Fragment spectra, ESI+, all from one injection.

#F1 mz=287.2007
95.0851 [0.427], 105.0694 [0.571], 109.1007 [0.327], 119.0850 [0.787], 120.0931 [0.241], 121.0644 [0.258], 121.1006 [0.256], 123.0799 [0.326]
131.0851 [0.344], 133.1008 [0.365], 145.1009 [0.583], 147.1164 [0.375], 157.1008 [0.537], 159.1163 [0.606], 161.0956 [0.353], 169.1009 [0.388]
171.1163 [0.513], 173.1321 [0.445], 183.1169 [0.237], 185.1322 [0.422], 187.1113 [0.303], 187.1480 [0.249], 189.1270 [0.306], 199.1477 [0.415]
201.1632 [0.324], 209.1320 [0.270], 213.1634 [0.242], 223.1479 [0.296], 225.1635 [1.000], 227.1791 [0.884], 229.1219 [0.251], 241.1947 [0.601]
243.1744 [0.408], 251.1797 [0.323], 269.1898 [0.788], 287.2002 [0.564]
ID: Composition C19H27O2+; not identified further. RT 11.1 min.
Peak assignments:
- 95.0851 = C7H11+
- 105.0694 = C8H9+
- 109.1007 = C8H13+
- 119.0850 = C9H11+
- 120.0931 = C9H12+•
- 121.0644 = C8H9O+
- 121.1006 = C9H13+
- 123.0799 = C8H11O+
- 131.0851 = C10H11+
- 133.1008 = C10H13+
- 145.1009 = C11H13+
- 147.1164 = C11H15+
- 157.1008 = C12H13+
- 159.1163 = C12H15+
- 161.0956 = C11H13O+
- 169.1009 = C13H13+
- 171.1163 = C13H15+
- 173.1321 = C13H17+
- 183.1169 = C14H15+
- 185.1322 = C14H17+
- 187.1113 = C13H15O+
- 187.1480 = C14H19+
- 189.1270 = C13H17O+ (C6H10O lost)
- 199.1477 = C15H19+ (C4H8O2 lost)
- 201.1632 = C15H21+ (C4H6O2 lost)
- 209.1320 = C16H17+ (C3H10O2 lost)
- 213.1634 = C16H21+ (C3H6O2 lost)
- 223.1479 = C17H19+ (C2H8O2 lost)
- 225.1635 = C17H21+ (C2H6O2 lost)
- 227.1791 = C17H23+ (C2H4O2 lost)
- 229.1219 = C15H17O2+ (C4H10 lost)
- 241.1947 = C18H25+ (CH2O2 lost)
- 243.1744 = C17H23O+ (C2H4O lost)
- 269.1898 = C19H25O+ (H2O lost)
- 287.2002 = C19H27O2+ (precursor)

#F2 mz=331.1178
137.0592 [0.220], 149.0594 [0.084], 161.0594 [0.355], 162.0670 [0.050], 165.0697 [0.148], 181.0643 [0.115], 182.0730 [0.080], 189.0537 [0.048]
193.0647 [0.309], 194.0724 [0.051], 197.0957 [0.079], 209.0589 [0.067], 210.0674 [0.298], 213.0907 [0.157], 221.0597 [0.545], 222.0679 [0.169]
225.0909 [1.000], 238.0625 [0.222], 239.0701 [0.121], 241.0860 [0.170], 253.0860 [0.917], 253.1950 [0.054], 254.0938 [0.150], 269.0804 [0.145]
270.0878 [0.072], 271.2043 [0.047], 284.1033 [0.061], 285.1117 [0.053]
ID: Likely formula C18H18O6 ([M+H]+, ion C18H19O6+). RT 11.1 min.
Peak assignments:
- 137.0592 = C8H9O2+
- 149.0594 = C9H9O2+
- 161.0594 = C10H9O2+
- 165.0697 = C13H9+
- 181.0643 = C13H9O+
- 189.0537 = C11H9O3+
- 193.0647 = C14H9O+
- 197.0957 = C14H13O+
- 209.0589 = C14H9O2+
- 210.0674 = C14H10O2+•
- 213.0907 = C14H13O2+
- 221.0597 = C15H9O2+
- 225.0909 = C15H13O2+
- 238.0625 = C15H10O3+•
- 239.0701 = C15H11O3+ (C3H8O3 lost)
- 241.0860 = C15H13O3+ (C3H6O3 lost)
- 253.0860 = C16H13O3+ (C2H6O3 lost)
- 254.0938 = C16H14O3+•
- 269.0804 = C16H13O4+ (C2H6O2 lost)
- 285.1117 = C17H17O4+ (CH2O2 lost)
Candidates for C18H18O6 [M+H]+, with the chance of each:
- 0.34 Ficusal, COc1cc(C2Oc3c(OC)cc(C=O)cc3C2CO)ccc1O
- 0.05 COc1cc(O)cc(C2Oc3c(OC)cc(C=O)cc3C2CO)c1
- 0.05 3,4-bis(4-hydroxy-3-methoxyphenyl)oxolan-2-one, COc1cc(C2COC(=O)C2c2ccc(O)c(OC)c2)ccc1O
- 0.56 none of these

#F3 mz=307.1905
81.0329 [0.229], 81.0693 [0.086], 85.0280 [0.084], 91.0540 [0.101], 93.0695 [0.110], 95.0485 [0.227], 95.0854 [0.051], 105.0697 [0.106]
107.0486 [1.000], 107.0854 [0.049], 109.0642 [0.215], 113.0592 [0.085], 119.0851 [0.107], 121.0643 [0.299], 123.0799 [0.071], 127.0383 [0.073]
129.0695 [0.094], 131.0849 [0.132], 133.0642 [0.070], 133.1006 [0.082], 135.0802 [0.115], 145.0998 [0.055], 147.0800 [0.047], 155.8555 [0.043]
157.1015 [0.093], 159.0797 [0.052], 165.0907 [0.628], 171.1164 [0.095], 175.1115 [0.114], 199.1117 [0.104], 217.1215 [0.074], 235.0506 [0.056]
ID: Composition C18H27O4+; not identified further. RT 11.1 min.
Peak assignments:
- 81.0329 = C5H5O+
- 81.0693 = C6H9+
- 85.0280 = C4H5O2+
- 91.0540 = C7H7+
- 93.0695 = C7H9+
- 95.0485 = C6H7O+
- 95.0854 = C7H11+
- 105.0697 = C8H9+
- 107.0486 = C7H7O+
- 107.0854 = C8H11+
- 109.0642 = C7H9O+
- 113.0592 = C6H9O2+
- 119.0851 = C9H11+
- 121.0643 = C8H9O+
- 123.0799 = C8H11O+
- 127.0383 = C6H7O3+
- 129.0695 = C10H9+
- 131.0849 = C10H11+
- 133.0642 = C9H9O+
- 133.1006 = C10H13+
- 135.0802 = C9H11O+
- 145.0998 = C11H13+
- 147.0800 = C10H11O+
- 157.1015 = C12H13+
- 159.0797 = C11H11O+
- 165.0907 = C10H13O2+
- 171.1164 = C13H15+
- 175.1115 = C12H15O+
- 217.1215 = C14H17O2+ (C4H10O2 lost)

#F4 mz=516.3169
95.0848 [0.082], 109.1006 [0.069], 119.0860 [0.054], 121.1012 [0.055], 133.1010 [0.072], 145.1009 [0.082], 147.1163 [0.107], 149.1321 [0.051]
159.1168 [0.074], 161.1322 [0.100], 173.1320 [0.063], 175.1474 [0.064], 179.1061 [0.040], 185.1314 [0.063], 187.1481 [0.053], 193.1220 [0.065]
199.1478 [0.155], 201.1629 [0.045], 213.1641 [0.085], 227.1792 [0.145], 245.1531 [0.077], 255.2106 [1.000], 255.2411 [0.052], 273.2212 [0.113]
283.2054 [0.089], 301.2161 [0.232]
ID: Likely formula C26H42O9 ([M+NH4]+, ion C26H46NO9+). RT 11.2 min.
Peak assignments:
- 95.0848 = C7H11+
- 109.1006 = C8H13+
- 119.0860 = C9H11+
- 121.1012 = C9H13+
- 133.1010 = C10H13+
- 145.1009 = C11H13+
- 147.1163 = C11H15+
- 149.1321 = C11H17+
- 159.1168 = C12H15+
- 161.1322 = C12H17+
- 173.1320 = C13H17+
- 175.1474 = C13H19+
- 179.1061 = C11H15O2+
- 185.1314 = C14H17+
- 187.1481 = C14H19+
- 193.1220 = C12H17O2+
- 199.1478 = C15H19+
- 201.1629 = C15H21+
- 227.1792 = C17H23+
- 245.1531 = C16H21O2+
- 255.2106 = C19H27+
- 273.2212 = C19H29O+
- 283.2054 = C20H27O+

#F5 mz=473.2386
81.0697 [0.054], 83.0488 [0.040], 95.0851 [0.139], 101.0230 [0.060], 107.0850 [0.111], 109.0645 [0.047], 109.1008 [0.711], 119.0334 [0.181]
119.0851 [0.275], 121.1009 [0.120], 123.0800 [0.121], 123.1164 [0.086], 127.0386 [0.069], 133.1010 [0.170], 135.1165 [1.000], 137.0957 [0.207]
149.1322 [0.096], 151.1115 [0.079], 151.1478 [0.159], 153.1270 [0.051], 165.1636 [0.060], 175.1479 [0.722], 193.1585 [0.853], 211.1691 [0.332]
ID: Composition C23H37O10+; not identified further. Class: Fatty Acyls. RT 11.2 min.
Peak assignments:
- 81.0697 = C6H9+
- 83.0488 = C5H7O+
- 95.0851 = C7H11+
- 101.0230 = C4H5O3+
- 107.0850 = C8H11+
- 109.0645 = C7H9O+
- 109.1008 = C8H13+
- 119.0334 = C4H7O4+
- 119.0851 = C9H11+
- 121.1009 = C9H13+
- 123.0800 = C8H11O+
- 123.1164 = C9H15+
- 127.0386 = C6H7O3+
- 133.1010 = C10H13+
- 135.1165 = C10H15+
- 137.0957 = C9H13O+
- 149.1322 = C11H17+
- 151.1115 = C10H15O+
- 151.1478 = C11H19+
- 153.1270 = C10H17O+
- 165.1636 = C12H21+
- 175.1479 = C13H19+
- 193.1585 = C13H21O+
- 211.1691 = C13H23O2+

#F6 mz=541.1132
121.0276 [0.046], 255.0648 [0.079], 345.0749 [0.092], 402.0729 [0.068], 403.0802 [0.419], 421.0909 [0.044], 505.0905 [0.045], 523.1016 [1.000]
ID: Likely formula C30H20O10 ([M+H]+, ion C30H21O10+). RT 11.3 min.
Peak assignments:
- 121.0276 = C7H5O2+
- 255.0648 = C15H11O4+
- 345.0749 = C21H13O5+
- 403.0802 = C23H15O7+
- 421.0909 = C23H17O8+
- 505.0905 = C30H17O8+ (2 H2O lost)
- 523.1016 = C30H19O9+ (H2O lost)

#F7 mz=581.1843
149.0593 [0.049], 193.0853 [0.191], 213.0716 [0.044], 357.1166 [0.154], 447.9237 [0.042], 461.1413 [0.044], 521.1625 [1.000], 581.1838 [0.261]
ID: Likely formula C25H34O14 ([M+Na]+, ion C25H34NaO14+). RT 11.3 min.
Peak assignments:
- 149.0593 = C9H9O2+
- 193.0853 = C11H13O3+
- 357.1166 = C16H21O9+
- 581.1838 = C25H34NaO14+ (precursor)

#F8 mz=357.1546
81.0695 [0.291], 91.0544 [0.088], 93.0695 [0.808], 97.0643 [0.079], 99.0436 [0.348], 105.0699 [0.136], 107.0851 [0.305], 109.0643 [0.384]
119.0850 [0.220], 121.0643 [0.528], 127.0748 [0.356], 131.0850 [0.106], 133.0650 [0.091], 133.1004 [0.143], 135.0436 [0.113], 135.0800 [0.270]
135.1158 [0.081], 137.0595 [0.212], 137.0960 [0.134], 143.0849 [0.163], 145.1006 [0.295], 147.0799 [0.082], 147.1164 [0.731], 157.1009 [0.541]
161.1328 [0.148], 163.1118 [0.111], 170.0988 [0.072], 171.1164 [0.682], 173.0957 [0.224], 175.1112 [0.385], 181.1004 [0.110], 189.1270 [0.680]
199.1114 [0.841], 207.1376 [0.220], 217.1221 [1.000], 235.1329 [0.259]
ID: Likely formula C17H24O8 ([M+H]+, ion C17H25O8+). RT 11.3 min.
Peak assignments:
- 81.0695 = C6H9+
- 91.0544 = C7H7+
- 93.0695 = C7H9+
- 97.0643 = C6H9O+
- 99.0436 = C5H7O2+
- 105.0699 = C8H9+
- 107.0851 = C8H11+
- 109.0643 = C7H9O+
- 119.0850 = C9H11+
- 121.0643 = C8H9O+
- 127.0748 = C7H11O2+
- 131.0850 = C10H11+
- 133.0650 = C9H9O+
- 133.1004 = C10H13+
- 135.0436 = C8H7O2+
- 135.0800 = C9H11O+
- 135.1158 = C10H15+
- 137.0595 = C8H9O2+
- 137.0960 = C9H13O+
- 143.0849 = C11H11+
- 145.1006 = C11H13+
- 147.0799 = C10H11O+
- 147.1164 = C11H15+
- 157.1009 = C12H13+
- 161.1328 = C12H17+
- 163.1118 = C11H15O+
- 171.1164 = C13H15+
- 173.0957 = C12H13O+
- 175.1112 = C12H15O+
- 181.1004 = C14H13+
- 189.1270 = C13H17O+
- 199.1114 = C14H15O+
- 207.1376 = C13H19O2+
- 217.1221 = C14H17O2+
- 235.1329 = C14H19O3+

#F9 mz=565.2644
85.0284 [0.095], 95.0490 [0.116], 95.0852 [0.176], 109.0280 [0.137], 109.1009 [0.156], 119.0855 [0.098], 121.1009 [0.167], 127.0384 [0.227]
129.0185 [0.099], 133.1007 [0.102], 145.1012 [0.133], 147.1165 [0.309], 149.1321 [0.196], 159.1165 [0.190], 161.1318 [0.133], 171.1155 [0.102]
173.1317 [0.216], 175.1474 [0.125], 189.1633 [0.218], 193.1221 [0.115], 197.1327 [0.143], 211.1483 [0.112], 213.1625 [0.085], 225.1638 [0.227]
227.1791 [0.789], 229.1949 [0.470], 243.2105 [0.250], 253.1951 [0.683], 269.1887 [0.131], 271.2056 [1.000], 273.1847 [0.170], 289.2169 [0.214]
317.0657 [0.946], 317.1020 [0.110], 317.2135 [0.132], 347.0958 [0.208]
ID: Composition C29H41O11+; not identified further. RT 11.3 min.
Peak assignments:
- 85.0284 = C4H5O2+
- 95.0490 = C6H7O+
- 95.0852 = C7H11+
- 109.0280 = C6H5O2+
- 109.1009 = C8H13+
- 119.0855 = C9H11+
- 121.1009 = C9H13+
- 127.0384 = C6H7O3+
- 129.0185 = C5H5O4+
- 133.1007 = C10H13+
- 145.1012 = C11H13+
- 147.1165 = C11H15+
- 149.1321 = C11H17+
- 159.1165 = C12H15+
- 161.1318 = C12H17+
- 171.1155 = C13H15+
- 173.1317 = C13H17+
- 175.1474 = C13H19+
- 189.1633 = C14H21+
- 193.1221 = C12H17O2+
- 197.1327 = C15H17+
- 211.1483 = C16H19+
- 213.1625 = C16H21+
- 225.1638 = C17H21+
- 227.1791 = C17H23+
- 229.1949 = C17H25+
- 243.2105 = C18H27+
- 253.1951 = C19H25+
- 269.1887 = C19H25O+
- 271.2056 = C19H27O+
- 273.1847 = C18H25O2+
- 347.0958 = C14H19O10+

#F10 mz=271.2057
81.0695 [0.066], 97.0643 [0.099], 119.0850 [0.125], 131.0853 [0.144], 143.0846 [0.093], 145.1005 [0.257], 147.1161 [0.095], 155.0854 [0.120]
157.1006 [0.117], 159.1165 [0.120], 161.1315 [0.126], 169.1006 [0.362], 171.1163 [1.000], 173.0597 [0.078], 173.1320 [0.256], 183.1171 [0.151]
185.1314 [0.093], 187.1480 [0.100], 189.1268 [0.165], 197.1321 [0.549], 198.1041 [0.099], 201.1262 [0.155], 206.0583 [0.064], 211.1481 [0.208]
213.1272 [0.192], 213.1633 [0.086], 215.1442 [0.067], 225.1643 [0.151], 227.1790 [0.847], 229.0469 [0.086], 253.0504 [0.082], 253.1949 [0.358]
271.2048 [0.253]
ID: Composition C19H27O+; not identified further. RT 11.3 min.
Peak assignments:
- 81.0695 = C6H9+
- 97.0643 = C6H9O+
- 119.0850 = C9H11+
- 131.0853 = C10H11+
- 143.0846 = C11H11+
- 145.1005 = C11H13+
- 147.1161 = C11H15+
- 155.0854 = C12H11+
- 157.1006 = C12H13+
- 159.1165 = C12H15+
- 161.1315 = C12H17+
- 169.1006 = C13H13+
- 171.1163 = C13H15+
- 173.1320 = C13H17+ (C6H10O lost)
- 183.1171 = C14H15+ (C5H12O lost)
- 185.1314 = C14H17+ (C5H10O lost)
- 187.1480 = C14H19+ (C5H8O lost)
- 189.1268 = C13H17O+ (C6H10 lost)
- 197.1321 = C15H17+ (C4H10O lost)
- 201.1262 = C14H17O+ (C5H10 lost)
- 211.1481 = C16H19+ (C3H8O lost)
- 213.1272 = C15H17O+ (C4H10 lost)
- 213.1633 = C16H21+ (C3H6O lost)
- 227.1790 = C17H23+ (C2H4O lost)
- 253.1949 = C19H25+ (H2O lost)
- 271.2048 = C19H27O+ (precursor)

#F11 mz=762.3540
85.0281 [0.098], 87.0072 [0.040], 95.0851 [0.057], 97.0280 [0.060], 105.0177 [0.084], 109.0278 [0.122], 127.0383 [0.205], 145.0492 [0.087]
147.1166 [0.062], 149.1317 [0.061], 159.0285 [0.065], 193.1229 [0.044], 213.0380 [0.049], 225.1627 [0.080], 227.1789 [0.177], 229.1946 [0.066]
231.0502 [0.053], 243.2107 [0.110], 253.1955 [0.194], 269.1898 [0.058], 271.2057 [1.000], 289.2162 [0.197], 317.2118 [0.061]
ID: Likely formula C35H52O17 ([M+NH4]+, ion C35H56NO17+). Class: Prenol lipids. RT 11.3 min.
Peak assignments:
- 85.0281 = C4H5O2+
- 87.0072 = C3H3O3+
- 95.0851 = C7H11+
- 97.0280 = C5H5O2+
- 105.0177 = C3H5O4+
- 109.0278 = C6H5O2+
- 127.0383 = C6H7O3+
- 145.0492 = C6H9O4+
- 147.1166 = C11H15+
- 149.1317 = C11H17+
- 159.0285 = C6H7O5+
- 213.0380 = C9H9O6+
- 225.1627 = C17H21+
- 227.1789 = C17H23+
- 229.1946 = C17H25+
- 243.2107 = C18H27+
- 269.1898 = C19H25O+
- 271.2057 = C19H27O+

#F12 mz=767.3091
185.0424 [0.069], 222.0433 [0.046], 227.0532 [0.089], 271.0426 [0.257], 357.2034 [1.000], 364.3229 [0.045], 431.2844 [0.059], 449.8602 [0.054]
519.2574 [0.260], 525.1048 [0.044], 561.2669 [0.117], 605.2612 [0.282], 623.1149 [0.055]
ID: Likely formula C35H52O17 ([M+Na]+, ion C35H52NaO17+). Class: Prenol lipids. RT 11.4 min.
Peak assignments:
- 185.0424 = C6H10NaO5+
- 227.0532 = C10H11O6+
- 357.2034 = C20H30NaO4+
- 519.2574 = C28H39O9+
- 525.1048 = C17H26NaO17+
- 561.2669 = C30H41O10+

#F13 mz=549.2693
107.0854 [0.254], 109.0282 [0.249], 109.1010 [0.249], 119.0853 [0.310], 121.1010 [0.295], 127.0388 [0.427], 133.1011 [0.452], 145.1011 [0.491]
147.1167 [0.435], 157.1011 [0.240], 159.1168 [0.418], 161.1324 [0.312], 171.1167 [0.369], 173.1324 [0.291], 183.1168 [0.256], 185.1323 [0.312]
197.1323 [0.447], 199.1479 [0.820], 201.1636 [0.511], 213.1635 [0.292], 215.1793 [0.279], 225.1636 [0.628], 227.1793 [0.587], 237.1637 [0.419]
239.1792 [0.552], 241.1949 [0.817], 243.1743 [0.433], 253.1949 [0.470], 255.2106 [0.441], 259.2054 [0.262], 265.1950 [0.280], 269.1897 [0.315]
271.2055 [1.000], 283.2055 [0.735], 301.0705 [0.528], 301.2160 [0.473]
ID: Composition C29H41O10+; not identified further. RT 11.4 min.
Peak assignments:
- 107.0854 = C8H11+
- 109.0282 = C6H5O2+
- 109.1010 = C8H13+
- 119.0853 = C9H11+
- 121.1010 = C9H13+
- 127.0388 = C6H7O3+
- 133.1011 = C10H13+
- 145.1011 = C11H13+
- 147.1167 = C11H15+
- 157.1011 = C12H13+
- 159.1168 = C12H15+
- 161.1324 = C12H17+
- 171.1167 = C13H15+
- 173.1324 = C13H17+
- 183.1168 = C14H15+
- 185.1323 = C14H17+
- 197.1323 = C15H17+
- 199.1479 = C15H19+
- 201.1636 = C15H21+
- 213.1635 = C16H21+
- 215.1793 = C16H23+
- 225.1636 = C17H21+
- 227.1793 = C17H23+
- 237.1637 = C18H21+
- 239.1792 = C18H23+
- 241.1949 = C18H25+
- 243.1743 = C17H23O+
- 253.1949 = C19H25+
- 255.2106 = C19H27+
- 259.2054 = C18H27O+
- 265.1950 = C20H25+
- 269.1897 = C19H25O+
- 271.2055 = C19H27O+
- 283.2055 = C20H27O+
- 301.0705 = C16H13O6+
- 301.2160 = C20H29O2+

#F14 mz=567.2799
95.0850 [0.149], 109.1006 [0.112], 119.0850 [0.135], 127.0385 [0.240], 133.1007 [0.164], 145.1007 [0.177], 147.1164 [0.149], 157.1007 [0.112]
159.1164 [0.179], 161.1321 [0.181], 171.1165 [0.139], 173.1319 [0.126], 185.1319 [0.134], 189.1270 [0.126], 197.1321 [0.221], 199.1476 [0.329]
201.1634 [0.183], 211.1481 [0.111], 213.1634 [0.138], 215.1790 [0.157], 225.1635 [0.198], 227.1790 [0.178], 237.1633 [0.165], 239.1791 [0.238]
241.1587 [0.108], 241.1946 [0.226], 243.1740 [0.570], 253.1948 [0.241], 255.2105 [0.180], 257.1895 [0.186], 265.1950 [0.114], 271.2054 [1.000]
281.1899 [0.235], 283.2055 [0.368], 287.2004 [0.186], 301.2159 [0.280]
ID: Composition C29H43O11+; not identified further. RT 11.4 min.
Peak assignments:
- 95.0850 = C7H11+
- 109.1006 = C8H13+
- 119.0850 = C9H11+
- 127.0385 = C6H7O3+
- 133.1007 = C10H13+
- 145.1007 = C11H13+
- 147.1164 = C11H15+
- 157.1007 = C12H13+
- 159.1164 = C12H15+
- 161.1321 = C12H17+
- 171.1165 = C13H15+
- 173.1319 = C13H17+
- 185.1319 = C14H17+
- 189.1270 = C13H17O+
- 197.1321 = C15H17+
- 199.1476 = C15H19+
- 201.1634 = C15H21+
- 211.1481 = C16H19+
- 213.1634 = C16H21+
- 215.1790 = C16H23+
- 225.1635 = C17H21+
- 227.1790 = C17H23+
- 237.1633 = C18H21+
- 239.1791 = C18H23+
- 241.1587 = C17H21O+
- 241.1946 = C18H25+
- 243.1740 = C17H23O+
- 253.1948 = C19H25+
- 255.2105 = C19H27+
- 257.1895 = C18H25O+
- 265.1950 = C20H25+
- 271.2054 = C19H27O+
- 281.1899 = C20H25O+
- 283.2055 = C20H27O+
- 287.2004 = C19H27O2+
- 301.2159 = C20H29O2+

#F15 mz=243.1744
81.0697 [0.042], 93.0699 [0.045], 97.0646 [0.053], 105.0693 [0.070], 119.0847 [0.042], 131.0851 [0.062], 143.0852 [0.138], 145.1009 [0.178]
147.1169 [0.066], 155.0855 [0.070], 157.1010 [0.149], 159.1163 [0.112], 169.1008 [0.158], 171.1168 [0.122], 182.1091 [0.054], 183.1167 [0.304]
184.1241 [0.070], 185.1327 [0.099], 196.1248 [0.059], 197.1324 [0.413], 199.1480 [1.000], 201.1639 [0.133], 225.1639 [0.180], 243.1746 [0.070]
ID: Composition C17H23O+; not identified further. RT 11.4 min.
Peak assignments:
- 81.0697 = C6H9+
- 93.0699 = C7H9+
- 97.0646 = C6H9O+
- 105.0693 = C8H9+
- 119.0847 = C9H11+
- 131.0851 = C10H11+
- 143.0852 = C11H11+
- 145.1009 = C11H13+ (C6H10O lost)
- 147.1169 = C11H15+ (C6H8O lost)
- 155.0855 = C12H11+ (C5H12O lost)
- 157.1010 = C12H13+ (C5H10O lost)
- 159.1163 = C12H15+ (C5H8O lost)
- 169.1008 = C13H13+ (C4H10O lost)
- 171.1168 = C13H15+ (C4H8O lost)
- 183.1167 = C14H15+ (C3H8O lost)
- 185.1327 = C14H17+ (C3H6O lost)
- 197.1324 = C15H17+ (C2H6O lost)
- 199.1480 = C15H19+ (C2H4O lost)
- 201.1639 = C15H21+ (C2H2O lost)
- 225.1639 = C17H21+ (H2O lost)
- 243.1746 = C17H23O+ (precursor)

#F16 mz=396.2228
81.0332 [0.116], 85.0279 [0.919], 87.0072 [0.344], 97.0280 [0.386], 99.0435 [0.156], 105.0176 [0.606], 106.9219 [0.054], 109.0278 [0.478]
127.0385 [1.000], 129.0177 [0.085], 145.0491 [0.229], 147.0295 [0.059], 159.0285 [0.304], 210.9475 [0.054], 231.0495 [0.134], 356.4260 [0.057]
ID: Likely formula C17H30O9 ([M+NH4]+, ion C17H34NO9+). Class: Fatty Acyls. RT 11.4 min.
Peak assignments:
- 81.0332 = C5H5O+
- 85.0279 = C4H5O2+
- 87.0072 = C3H3O3+
- 97.0280 = C5H5O2+
- 99.0435 = C5H7O2+
- 105.0176 = C3H5O4+
- 109.0278 = C6H5O2+
- 127.0385 = C6H7O3+
- 129.0177 = C5H5O4+
- 145.0491 = C6H9O4+
- 159.0285 = C6H7O5+
Candidates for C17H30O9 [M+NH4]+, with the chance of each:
- 0.17 CCCCCCCCOC1OC(COC(=O)CC(=O)O)C(O)C(O)C1O (in silico)
- 0.83 none of these

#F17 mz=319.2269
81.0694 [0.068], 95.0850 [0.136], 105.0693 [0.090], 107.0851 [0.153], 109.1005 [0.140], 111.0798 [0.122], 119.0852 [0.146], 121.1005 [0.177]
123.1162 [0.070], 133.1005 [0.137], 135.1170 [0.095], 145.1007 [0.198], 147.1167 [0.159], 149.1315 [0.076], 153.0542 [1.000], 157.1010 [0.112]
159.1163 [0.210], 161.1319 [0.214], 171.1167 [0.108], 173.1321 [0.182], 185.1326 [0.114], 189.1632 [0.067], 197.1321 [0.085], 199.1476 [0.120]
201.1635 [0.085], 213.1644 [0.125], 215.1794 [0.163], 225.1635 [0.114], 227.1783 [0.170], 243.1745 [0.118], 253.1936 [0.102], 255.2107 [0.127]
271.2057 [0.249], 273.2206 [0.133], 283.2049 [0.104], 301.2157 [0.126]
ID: Likely formula C20H30O3 ([M+H]+, ion C20H31O3+). RT 11.4 min.
Peak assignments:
- 81.0694 = C6H9+
- 95.0850 = C7H11+
- 105.0693 = C8H9+
- 107.0851 = C8H11+
- 109.1005 = C8H13+
- 111.0798 = C7H11O+
- 119.0852 = C9H11+
- 121.1005 = C9H13+
- 123.1162 = C9H15+
- 133.1005 = C10H13+
- 135.1170 = C10H15+
- 145.1007 = C11H13+
- 147.1167 = C11H15+
- 149.1315 = C11H17+
- 153.0542 = C8H9O3+
- 157.1010 = C12H13+
- 159.1163 = C12H15+
- 161.1319 = C12H17+
- 171.1167 = C13H15+
- 173.1321 = C13H17+
- 185.1326 = C14H17+
- 189.1632 = C14H21+
- 199.1476 = C15H19+
- 201.1635 = C15H21+
- 215.1794 = C16H23+
- 225.1635 = C17H21+ (C3H10O3 lost)
- 227.1783 = C17H23+ (C3H8O3 lost)
- 243.1745 = C17H23O+ (C3H8O2 lost)
- 253.1936 = C19H25+ (CH6O3 lost)
- 255.2107 = C19H27+ (CH2O2 + H2O lost)
- 271.2057 = C19H27O+ (CH4O2 lost)
- 273.2206 = C19H29O+ (CH2O2 lost)
- 283.2049 = C20H27O+ (2 H2O lost)
- 301.2157 = C20H29O2+ (H2O lost)

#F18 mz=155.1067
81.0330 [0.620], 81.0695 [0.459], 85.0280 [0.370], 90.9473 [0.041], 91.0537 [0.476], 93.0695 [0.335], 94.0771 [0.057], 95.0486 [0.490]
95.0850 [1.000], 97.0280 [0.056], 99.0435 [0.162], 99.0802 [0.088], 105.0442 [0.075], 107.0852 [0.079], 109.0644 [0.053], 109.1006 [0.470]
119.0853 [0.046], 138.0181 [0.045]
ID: Composition C9H15O2+; not identified further. RT 11.4 min.
Peak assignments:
- 81.0330 = C5H5O+ (C4H10O lost)
- 81.0695 = C6H9+ (C3H6O2 lost)
- 85.0280 = C4H5O2+ (C5H10 lost)
- 91.0537 = C7H7+ (C2H8O2 lost)
- 93.0695 = C7H9+ (C2H6O2 lost)
- 95.0486 = C6H7O+ (C3H8O lost)
- 95.0850 = C7H11+ (C2H4O2 lost)
- 97.0280 = C5H5O2+ (C4H10 lost)
- 99.0435 = C5H7O2+ (C4H8 lost)
- 99.0802 = C6H11O+ (C3H4O lost)
- 107.0852 = C8H11+ (CH4O2 lost)
- 109.0644 = C7H9O+ (C2H6O lost)
- 109.1006 = C8H13+ (CH2O2 lost)
- 119.0853 = C9H11+ (2 H2O lost)

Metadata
Species: Sorghum bicolor
Instrument: Orbitrap Fusion
Preparation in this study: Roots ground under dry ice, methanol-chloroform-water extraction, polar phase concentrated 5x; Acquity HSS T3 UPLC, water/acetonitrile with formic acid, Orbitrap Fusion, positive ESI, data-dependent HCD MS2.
Sample: strain: accession PI29; method: HSS T3 reversed-phase LC, positive ESI, Orbitrap Fusion; material: root
Title: Sorghum Root Metabolomics
